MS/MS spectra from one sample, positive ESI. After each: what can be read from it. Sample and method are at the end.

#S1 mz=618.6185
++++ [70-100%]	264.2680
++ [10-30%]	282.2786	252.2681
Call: Level 3: Cer 18:1;O2/23:0 | C41H81NO3 | [M+H-H2O]+. Observed at 63.7 min.
Peak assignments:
  252.2681 = C17H34N+
  264.2680 = C18H34N+
  282.2786 = C18H36NO+

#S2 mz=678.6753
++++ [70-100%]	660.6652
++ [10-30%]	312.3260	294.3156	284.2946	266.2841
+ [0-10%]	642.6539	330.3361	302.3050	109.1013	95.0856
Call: C44H88NO3+; most likely C44H87NO3 as [M+H]+. No structure assigned. Class: Sphingolipids. Observed at 65.1 min.
Peak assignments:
  95.0856 = C7H11+
  266.2841 = C18H36N+
  284.2946 = C18H38NO+
  294.3156 = C20H40N+
  302.3050 = C18H40NO2+
  312.3260 = C20H42NO+
  642.6539 = C44H84NO+
  660.6652 = C44H86NO2+

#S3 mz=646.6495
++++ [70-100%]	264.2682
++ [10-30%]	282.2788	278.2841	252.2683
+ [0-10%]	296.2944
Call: Head-group and chain ions give ceramide: Cer 18:1;O2/25:0, C43H85NO3, [M+H-H2O]+. Double-bond positions are not determined. Observed at 65.6 min.
Peak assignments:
  252.2683 = C17H34N+
  264.2682 = C18H34N+
  278.2841 = C19H36N+
  282.2788 = C18H36NO+

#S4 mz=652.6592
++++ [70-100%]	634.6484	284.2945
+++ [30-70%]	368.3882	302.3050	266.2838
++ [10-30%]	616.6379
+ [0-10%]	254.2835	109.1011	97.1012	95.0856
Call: [M+H]+ of Cer 42:0;O2, C42H85NO3; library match, given at the level the spectrum supports. Sum composition; the individual chains are not resolved. Compound class: ceramide. Observed at 65.7 min.
Peak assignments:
  95.0856 = C7H11+
  97.1012 = C7H13+
  109.1011 = C8H13+
  254.2835 = C17H36N+
  266.2838 = C18H36N+
  284.2945 = C18H38NO+
  302.3050 = C18H40NO2+
  368.3882 = C24H50NO+
  616.6379 = C42H82NO+
  634.6484 = C42H84NO2+

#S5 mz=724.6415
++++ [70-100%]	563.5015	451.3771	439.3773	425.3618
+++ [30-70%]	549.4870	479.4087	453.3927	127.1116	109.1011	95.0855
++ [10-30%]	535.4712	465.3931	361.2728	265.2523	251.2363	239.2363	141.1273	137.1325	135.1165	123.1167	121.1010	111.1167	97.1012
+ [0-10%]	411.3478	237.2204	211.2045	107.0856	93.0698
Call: Level 3: TG 41:1 | C44H82O6 | [M+NH4]+. Only the total of carbons and double bonds is known. Observed at 66.1 min.
Peak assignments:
  93.0698 = C7H9+
  95.0855 = C7H11+
  97.1012 = C7H13+
  107.0856 = C8H11+
  109.1011 = C8H13+
  111.1167 = C8H15+
  121.1010 = C9H13+
  123.1167 = C9H15+
  127.1116 = C8H15O+
  135.1165 = C10H15+
  137.1325 = C10H17+
  141.1273 = C9H17O+
  211.2045 = C14H27O+
  237.2204 = C16H29O+
  239.2363 = C16H31O+
  251.2363 = C17H31O+
  265.2523 = C18H33O+
  361.2728 = C23H37O3+
  411.3478 = C25H47O4+
  425.3618 = C26H49O4+
  439.3773 = C27H51O4+
  451.3771 = C28H51O4+
  453.3927 = C28H53O4+
  465.3931 = C29H53O4+
  479.4087 = C30H55O4+
  535.4712 = C34H63O4+
  549.4870 = C35H65O4+
  563.5015 = C36H67O4+

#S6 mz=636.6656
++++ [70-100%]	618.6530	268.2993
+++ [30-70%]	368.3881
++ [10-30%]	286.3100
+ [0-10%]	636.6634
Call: C42H86NO2+; most likely C42H85NO2 as [M+H]+. No structure assigned. Observed at 66.2 min.
Structure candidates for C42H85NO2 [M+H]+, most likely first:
  N-[(2S,3R)-3-hydroxyoctadecan-2-yl]tetracosanamide, CCCCCCCCCCCCCCCCCCCCCCCC(=O)NC(C)C(O)CCCCCCCCCCCCCCC, p=0.52
  N-(1-hydroxyoctadecan-2-yl)tetracosanamide, CCCCCCCCCCCCCCCCCCCCCCCC(=O)NC(CO)CCCCCCCCCCCCCCCC, p=0.05
  none of these, p=0.43
Peak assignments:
  268.2993 = C18H38N+
  286.3100 = C18H40NO+
  368.3881 = C24H50NO+
  618.6530 = C42H84NO+
  636.6634 = precursor

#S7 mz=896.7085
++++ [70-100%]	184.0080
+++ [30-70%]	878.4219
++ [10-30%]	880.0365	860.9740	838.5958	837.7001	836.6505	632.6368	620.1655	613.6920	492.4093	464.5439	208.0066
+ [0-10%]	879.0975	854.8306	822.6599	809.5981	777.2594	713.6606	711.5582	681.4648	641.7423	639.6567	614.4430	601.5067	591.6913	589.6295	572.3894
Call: Unknown. Observed at 67.0 min.

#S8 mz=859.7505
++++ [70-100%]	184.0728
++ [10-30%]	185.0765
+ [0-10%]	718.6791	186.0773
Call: No confident match or formula. Observed at 68.3 min.

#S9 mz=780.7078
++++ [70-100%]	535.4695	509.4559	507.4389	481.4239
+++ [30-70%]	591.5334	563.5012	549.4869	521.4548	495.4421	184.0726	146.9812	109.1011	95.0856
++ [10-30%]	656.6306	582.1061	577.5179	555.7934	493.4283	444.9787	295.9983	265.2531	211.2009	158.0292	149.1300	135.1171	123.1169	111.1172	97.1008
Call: Level 3: TG 45:1 | C48H90O6 | [M+NH4]+. Only the total of carbons and double bonds is known. Observed at 68.3 min.
Peak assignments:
  95.0856 = C7H11+
  97.1008 = C7H13+
  109.1011 = C8H13+
  111.1172 = C8H15+
  123.1169 = C9H15+
  135.1171 = C10H15+
  265.2531 = C18H33O+
  481.4239 = C30H57O4+
  495.4421 = C31H59O4+
  507.4389 = C32H59O4+
  509.4559 = C32H61O4+
  521.4548 = C33H61O4+
  535.4695 = C34H63O4+
  549.4869 = C35H65O4+
  563.5012 = C36H67O4+
  577.5179 = C37H69O4+
  591.5334 = C38H71O4+

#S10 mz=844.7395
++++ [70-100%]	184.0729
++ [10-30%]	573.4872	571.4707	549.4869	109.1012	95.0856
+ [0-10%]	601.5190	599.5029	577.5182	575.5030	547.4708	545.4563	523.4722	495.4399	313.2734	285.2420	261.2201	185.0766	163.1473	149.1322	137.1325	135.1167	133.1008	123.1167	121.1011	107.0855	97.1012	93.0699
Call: [M+NH4]+ of TG 50:4, C53H94O6; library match, given at the level the spectrum supports. Sum composition; the individual chains are not resolved. Belongs to triacylglycerol. Observed at 68.7 min.
Peak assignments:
  93.0699 = C7H9+
  95.0856 = C7H11+
  97.1012 = C7H13+
  107.0855 = C8H11+
  109.1012 = C8H13+
  121.1011 = C9H13+
  123.1167 = C9H15+
  133.1008 = C10H13+
  135.1167 = C10H15+
  137.1325 = C10H17+
  149.1322 = C11H17+
  163.1473 = C12H19+
  184.0729 = C9H12O4+•
  261.2201 = C18H29O+
  285.2420 = C17H33O3+
  545.4563 = C35H61O4+
  547.4708 = C35H63O4+
  549.4869 = C35H65O4+
  571.4707 = C37H63O4+
  573.4872 = C37H65O4+
  575.5030 = C37H67O4+
  599.5029 = C39H67O4+
  601.5190 = C39H69O4+

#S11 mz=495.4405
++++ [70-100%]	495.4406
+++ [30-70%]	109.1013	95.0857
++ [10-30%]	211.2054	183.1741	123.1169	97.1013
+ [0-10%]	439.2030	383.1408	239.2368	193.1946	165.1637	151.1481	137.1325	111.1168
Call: Ion formula C31H59O4+; adduct and structure open. Class: Glycerolipids. Observed at 68.9 min.
Peak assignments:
  95.0857 = C7H11+
  97.1013 = C7H13+
  109.1013 = C8H13+
  111.1168 = C8H15+
  123.1169 = C9H15+
  137.1325 = C10H17+
  165.1637 = C12H21+
  183.1741 = C12H23O+
  193.1946 = C14H25+
  211.2054 = C14H27O+
  239.2368 = C16H31O+
  495.4406 = precursor

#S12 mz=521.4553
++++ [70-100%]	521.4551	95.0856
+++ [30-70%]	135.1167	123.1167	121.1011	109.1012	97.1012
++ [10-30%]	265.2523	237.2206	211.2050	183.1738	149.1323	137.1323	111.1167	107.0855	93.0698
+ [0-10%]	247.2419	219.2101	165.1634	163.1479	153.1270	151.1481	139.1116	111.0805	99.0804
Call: Ion formula C33H61O4+; adduct and structure open. Class: Glycerolipids. Observed at 69.0 min.
Peak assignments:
  93.0698 = C7H9+
  95.0856 = C7H11+
  97.1012 = C7H13+
  107.0855 = C8H11+
  109.1012 = C8H13+
  111.0805 = C7H11O+
  111.1167 = C8H15+
  121.1011 = C9H13+
  123.1167 = C9H15+
  135.1167 = C10H15+
  137.1323 = C10H17+
  139.1116 = C9H15O+
  149.1323 = C11H17+
  151.1481 = C11H19+
  163.1479 = C12H19+
  165.1634 = C12H21+
  183.1738 = C12H23O+
  211.2050 = C14H27O+
  219.2101 = C16H27+
  237.2206 = C16H29O+
  247.2419 = C18H31+
  265.2523 = C18H33O+
  521.4551 = precursor

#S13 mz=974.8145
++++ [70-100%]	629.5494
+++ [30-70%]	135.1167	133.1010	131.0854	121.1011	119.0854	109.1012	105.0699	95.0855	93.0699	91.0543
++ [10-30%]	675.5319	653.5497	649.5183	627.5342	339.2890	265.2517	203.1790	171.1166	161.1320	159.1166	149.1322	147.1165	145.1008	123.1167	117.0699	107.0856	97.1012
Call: Lipid: TG 60:9 (C63H104O6, [M+NH4]+). Only the total of carbons and double bonds is known. Observed at 69.7 min.
Peak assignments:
  91.0543 = C7H7+
  93.0699 = C7H9+
  95.0855 = C7H11+
  97.1012 = C7H13+
  105.0699 = C8H9+
  107.0856 = C8H11+
  109.1012 = C8H13+
  117.0699 = C9H9+
  119.0854 = C9H11+
  121.1011 = C9H13+
  123.1167 = C9H15+
  131.0854 = C10H11+
  133.1010 = C10H13+
  135.1167 = C10H15+
  145.1008 = C11H13+
  147.1165 = C11H15+
  149.1322 = C11H17+
  159.1166 = C12H15+
  161.1320 = C12H17+
  171.1166 = C13H15+
  203.1790 = C15H23+
  265.2517 = C18H33O+
  339.2890 = C21H39O3+
  627.5342 = C41H71O4+
  629.5494 = C41H73O4+
  649.5183 = C43H69O4+
  653.5497 = C43H73O4+
  675.5319 = C45H71O4+

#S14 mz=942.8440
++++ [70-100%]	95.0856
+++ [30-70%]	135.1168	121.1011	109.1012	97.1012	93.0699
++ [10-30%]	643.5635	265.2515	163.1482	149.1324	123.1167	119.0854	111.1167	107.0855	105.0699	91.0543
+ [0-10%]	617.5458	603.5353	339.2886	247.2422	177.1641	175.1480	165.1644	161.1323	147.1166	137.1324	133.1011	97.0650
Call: C60H112NO6+; most likely C60H108O6 as [M+NH4]+. No structure assigned. Class: Glycerolipids. Observed at 71.3 min.
Peak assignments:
  91.0543 = C7H7+
  93.0699 = C7H9+
  95.0856 = C7H11+
  97.0650 = C6H9O+
  97.1012 = C7H13+
  105.0699 = C8H9+
  107.0855 = C8H11+
  109.1012 = C8H13+
  111.1167 = C8H15+
  119.0854 = C9H11+
  121.1011 = C9H13+
  123.1167 = C9H15+
  133.1011 = C10H13+
  135.1168 = C10H15+
  137.1324 = C10H17+
  147.1166 = C11H15+
  149.1324 = C11H17+
  161.1323 = C12H17+
  163.1482 = C12H19+
  165.1644 = C12H21+
  175.1480 = C13H19+
  177.1641 = C13H21+
  247.2422 = C18H31+
  265.2515 = C18H33O+
  339.2886 = C21H39O3+
  603.5353 = C39H71O4+
  643.5635 = C42H75O4+

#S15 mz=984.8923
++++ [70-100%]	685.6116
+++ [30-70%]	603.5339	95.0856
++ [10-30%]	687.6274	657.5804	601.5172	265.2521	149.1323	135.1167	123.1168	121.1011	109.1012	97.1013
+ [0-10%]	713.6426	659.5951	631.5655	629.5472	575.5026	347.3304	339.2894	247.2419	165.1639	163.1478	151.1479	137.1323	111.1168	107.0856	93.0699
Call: Level 3: TG 60:4 | C63H114O6 | [M+NH4]+. Observed at 72.1 min.
Peak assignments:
  93.0699 = C7H9+
  95.0856 = C7H11+
  97.1013 = C7H13+
  107.0856 = C8H11+
  109.1012 = C8H13+
  111.1168 = C8H15+
  121.1011 = C9H13+
  123.1168 = C9H15+
  135.1167 = C10H15+
  137.1323 = C10H17+
  149.1323 = C11H17+
  151.1479 = C11H19+
  163.1478 = C12H19+
  247.2419 = C18H31+
  265.2521 = C18H33O+
  339.2894 = C21H39O3+
  347.3304 = C24H43O+
  575.5026 = C37H67O4+
  601.5172 = C39H69O4+
  603.5339 = C39H71O4+
  629.5472 = C41H73O4+
  631.5655 = C41H75O4+
  657.5804 = C43H77O4+
  659.5951 = C43H79O4+
  685.6116 = C45H81O4+
  687.6274 = C45H83O4+
  713.6426 = C47H85O4+

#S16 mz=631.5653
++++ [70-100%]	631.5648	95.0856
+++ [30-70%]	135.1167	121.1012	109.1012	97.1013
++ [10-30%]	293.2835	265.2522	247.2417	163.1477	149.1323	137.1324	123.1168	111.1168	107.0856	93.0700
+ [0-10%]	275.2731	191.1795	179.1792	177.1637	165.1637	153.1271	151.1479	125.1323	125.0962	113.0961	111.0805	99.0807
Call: Ion formula C41H75O4+; adduct and structure open. Class: Glycerolipids. Observed at 72.3 min.
Peak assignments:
  93.0700 = C7H9+
  95.0856 = C7H11+
  97.1013 = C7H13+
  107.0856 = C8H11+
  109.1012 = C8H13+
  111.0805 = C7H11O+
  111.1168 = C8H15+
  113.0961 = C7H13O+
  121.1012 = C9H13+
  123.1168 = C9H15+
  125.0962 = C8H13O+
  125.1323 = C9H17+
  135.1167 = C10H15+
  137.1324 = C10H17+
  149.1323 = C11H17+
  151.1479 = C11H19+
  153.1271 = C10H17O+
  163.1477 = C12H19+
  165.1637 = C12H21+
  177.1637 = C13H21+
  247.2417 = C18H31+
  265.2522 = C18H33O+
  275.2731 = C20H35+
  293.2835 = C20H37O+
  631.5648 = precursor

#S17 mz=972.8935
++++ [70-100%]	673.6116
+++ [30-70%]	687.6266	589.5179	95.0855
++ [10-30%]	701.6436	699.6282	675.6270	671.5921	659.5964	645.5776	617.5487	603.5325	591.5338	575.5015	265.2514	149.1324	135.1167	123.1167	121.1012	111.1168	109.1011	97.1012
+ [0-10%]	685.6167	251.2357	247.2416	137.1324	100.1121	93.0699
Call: triacylglycerol; TG 59:3; C62H114O6; [M+NH4]+. Sum composition; the individual chains are not resolved. Observed at 72.5 min.
Peak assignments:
  93.0699 = C7H9+
  95.0855 = C7H11+
  97.1012 = C7H13+
  100.1121 = C6H14N+
  109.1011 = C8H13+
  111.1168 = C8H15+
  121.1012 = C9H13+
  123.1167 = C9H15+
  135.1167 = C10H15+
  137.1324 = C10H17+
  149.1324 = C11H17+
  247.2416 = C18H31+
  251.2357 = C17H31O+
  265.2514 = C18H33O+
  575.5015 = C37H67O4+
  589.5179 = C38H69O4+
  591.5338 = C38H71O4+
  603.5325 = C39H71O4+
  617.5487 = C40H73O4+
  645.5776 = C42H77O4+
  659.5964 = C43H79O4+
  673.6116 = C44H81O4+
  675.6270 = C44H83O4+
  687.6266 = C45H83O4+
  699.6282 = C46H83O4+
  701.6436 = C46H85O4+

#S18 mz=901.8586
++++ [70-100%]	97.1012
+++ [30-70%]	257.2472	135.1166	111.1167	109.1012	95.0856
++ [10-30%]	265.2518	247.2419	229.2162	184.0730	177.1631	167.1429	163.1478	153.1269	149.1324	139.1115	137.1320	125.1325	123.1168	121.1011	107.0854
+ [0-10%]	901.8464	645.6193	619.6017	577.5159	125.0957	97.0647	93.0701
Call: Tentative composition C59H113O5+. Observed at 73.1 min.
Peak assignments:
  93.0701 = C7H9+
  95.0856 = C7H11+
  97.0647 = C6H9O+
  97.1012 = C7H13+
  107.0854 = C8H11+
  109.1012 = C8H13+
  111.1167 = C8H15+
  121.1011 = C9H13+
  123.1168 = C9H15+
  125.0957 = C8H13O+
  125.1325 = C9H17+
  135.1166 = C10H15+
  137.1320 = C10H17+
  139.1115 = C9H15O+
  149.1324 = C11H17+
  153.1269 = C10H17O+
  163.1478 = C12H19+
  167.1429 = C11H19O+
  177.1631 = C13H21+
  184.0730 = C9H12O4+•
  229.2162 = C14H29O2+
  247.2419 = C18H31+
  257.2472 = C16H33O2+
  265.2518 = C18H33O+
  577.5159 = C37H69O4+
  619.6017 = C41H79O3+
  645.6193 = C43H81O3+

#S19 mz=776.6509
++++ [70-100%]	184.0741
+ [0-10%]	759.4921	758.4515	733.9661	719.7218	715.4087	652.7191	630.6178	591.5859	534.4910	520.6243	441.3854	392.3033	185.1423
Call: ether phosphatidylcholine; PC O-36:0; C44H90NO7P; [M+H]+. Observed at 79.3 min.
Peak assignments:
  184.0741 = C5H15NO4P+
  591.5859 = C43H75+

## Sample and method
Sample origin: Homo sapiens
Acquired on: LTQ Orbitrap Velos
Preparation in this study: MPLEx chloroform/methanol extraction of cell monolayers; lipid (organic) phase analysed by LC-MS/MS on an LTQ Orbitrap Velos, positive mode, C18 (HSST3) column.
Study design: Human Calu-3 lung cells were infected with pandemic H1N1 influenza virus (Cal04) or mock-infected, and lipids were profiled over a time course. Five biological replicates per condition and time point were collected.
This injection: method: lipidomics LC-MS/MS, positive mode, C18 column, LTQ Orbitrap Velos; material: cultured lung cells, lipid extract; treatment: pandemic H1N1 influenza virus (Cal04); time: 36 h; extract: MPLEx chloroform/methanol, organic phase (lipids); strain: Calu-3
Dataset: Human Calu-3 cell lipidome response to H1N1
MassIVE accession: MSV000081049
